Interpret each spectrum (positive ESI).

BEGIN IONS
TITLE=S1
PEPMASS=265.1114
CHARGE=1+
81.0445 18 C4H5N2+ (loss of C8H12N2OS)
122.0710 100 C6H8N3+ (loss of C6H9NOS)
144.0475 28 C6H10NOS+ (loss of C6H7N3)
END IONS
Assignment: [M]+ of Thiamine (C12H17N4OS); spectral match. c1(C)ncc(C[n+]2csc(CCO)c2C)c(=N)[nH]1. Energy setting: 27.5.

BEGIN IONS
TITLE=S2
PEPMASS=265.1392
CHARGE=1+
61.0285 9 C2H5O2+
69.0333 24 C4H5O+ (loss of C6H16N2O5)
73.0283 5 C3H5O2+ (loss of C7H16N2O4)
81.0332 4 C5H5O+ (loss of C5H16N2O5)
85.0282 100 C4H5O2+ (loss of C6H16N2O4)
91.0386 5 C3H7O3+ (loss of C7H14N2O3)
97.0280 25 C5H5O2+ (loss of C5H16N2O4)
109.0280 4 C6H5O2+ (loss of C4H16N2O4)
127.0386 15 C6H7O3+ (loss of C4H14N2O3)
145.0493 18 C6H9O4+ (loss of C4H12N2O2)
END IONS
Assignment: Ion C10H21N2O6+, likely [M+NH4]+ of C10H17NO6; structure open. Energy setting: 27.5.
Structure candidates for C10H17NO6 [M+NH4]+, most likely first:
  Linamarin, CC(C)(C#N)OC1OC(CO)C(O)C(O)C1O: 37%
  other: 63%

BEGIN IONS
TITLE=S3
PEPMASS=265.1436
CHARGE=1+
55.0545 21 C4H7+
67.0543 30 C5H7+ (loss of C10H14O4)
69.0335 41 C4H5O+ (loss of C11H16O3)
72.0806 20
79.0542 24 C6H7+ (loss of C9H14O4)
81.0698 25 C6H9+ (loss of C9H12O4)
91.0541 59 C7H7+ (loss of C8H14O4)
93.0697 50 C7H9+ (loss of C8H12O4)
95.0490 42 C6H7O+ (loss of C9H14O3)
105.0698 76 C8H9+ (loss of C7H12O4)
107.0856 25 C8H11+ (loss of C7H10O4)
109.0646 28 C7H9O+ (loss of C8H12O3)
111.0440 28 C6H7O2+ (loss of C9H14O2)
117.0696 26 C9H9+ (loss of C6H12O4)
119.0854 100 C9H11+ (loss of C6H10O4)
121.0645 54 C8H9O+ (loss of C7H12O3)
123.0803 27 C8H11O+ (loss of C7H10O3)
129.0698 21 C10H9+ (loss of C5H12O4)
131.0853 56 C10H11+ (loss of C5H10O4)
133.1011 20 C10H13+ (loss of C5H8O4)
135.0802 69 C9H11O+ (loss of C6H10O3)
143.0854 22 C11H11+ (loss of C4H10O4)
145.1009 29 C11H13+ (loss of C4H8O4)
147.0804 39 C10H11O+ (loss of C5H10O3)
158.0724 25 C11H10O+•
159.0802 41 C11H11O+ (loss of C4H10O3)
159.1166 38 C12H15+ (loss of C3H6O4)
161.0961 30 C11H13O+ (loss of C4H8O3)
172.0882 31 C12H12O+•
175.0752 51 C11H11O2+ (loss of C4H10O2)
175.1115 24 C12H15O+ (loss of C3H6O3)
187.1113 20 C13H15O+ (loss of C2H6O3)
201.1267 20 C14H17O+ (loss of CH2O2 + H2O)
203.1064 26 C13H15O2+ (loss of C2H6O2)
247.1322 30 C15H19O3+ (loss of H2O)
265.1426 46 C15H21O4+ precursor
END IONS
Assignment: The ion is C15H21O4+. Energy setting: 27.5.

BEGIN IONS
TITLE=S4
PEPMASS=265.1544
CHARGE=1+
55.0545 16 C4H7+
72.0807 100 C4H10N+ (loss of C10H11NO3)
117.0332 7 C8H5O+ (loss of C6H16N2O2)
120.0805 18 C8H10N+ (loss of C6H11NO3)
145.0282 19 C9H5O2+ (loss of C5H16N2O)
166.0860 5 C9H12NO2+ (loss of C5H9NO)
177.0543 19 C10H9O3+ feruloyl acylium
265.1545 5 C14H21N2O3+ precursor
END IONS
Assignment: Best structure, with high confidence: Feruloylputrescine, COc1cc(C=CC(=O)NCCCCN)ccc1O (C14H20N2O3, [M+H]+). Energy setting: 27.5.
Structure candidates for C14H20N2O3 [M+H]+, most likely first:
  Feruloylputrescine, COc1cc(C=CC(=O)NCCCCN)ccc1O: 91%
  other: 9%

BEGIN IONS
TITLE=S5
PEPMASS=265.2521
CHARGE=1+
55.0545 91 C4H7+
57.0700 28 C4H9+
67.0542 69 C5H7+ (loss of C13H26O)
69.0333 7
69.0698 100 C5H9+ (loss of C13H24O)
71.0490 5 C4H7O+ (loss of C14H26)
71.0853 8 C5H11+ (loss of C13H22O)
79.0539 31 C6H7+ (loss of C12H26O)
81.0697 69 C6H9+ (loss of C12H24O)
83.0853 59 C6H11+ (loss of C12H22O)
85.0280 15
91.0541 5 C7H7+ (loss of C11H26O)
93.0698 45 C7H9+ (loss of C11H24O)
95.0853 74 C7H11+ (loss of C11H22O)
97.0641 8 C6H9O+ (loss of C12H24)
97.1010 28 C7H13+ (loss of C11H20O)
107.0849 19 C8H11+ (loss of C10H22O)
109.1010 33 C8H13+ (loss of C10H20O)
111.0802 8 C7H11O+ (loss of C11H22)
121.1008 38 C9H13+ (loss of C9H20O)
122.0705 5
123.1170 5 C9H15+ (loss of C9H18O)
132.0809 4
135.1162 29 C10H15+ (loss of C8H18O)
149.1326 6 C11H17+ (loss of C7H16O)
172.9519 5
247.2412 25 C18H31+ (loss of H2O)
265.2519 78 C18H33O+ precursor
END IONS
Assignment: Lipid FA 18:1 (C18H34O2, [M+H-H2O]+), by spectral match. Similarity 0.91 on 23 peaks. Energy setting: 27.5.

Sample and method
Species named by the depositors: Manihot esculenta
Mass spectrometer: Q Exactive
Data set: Reference metabolome of Manihot esculenta, several tissues, redundant spectra removed
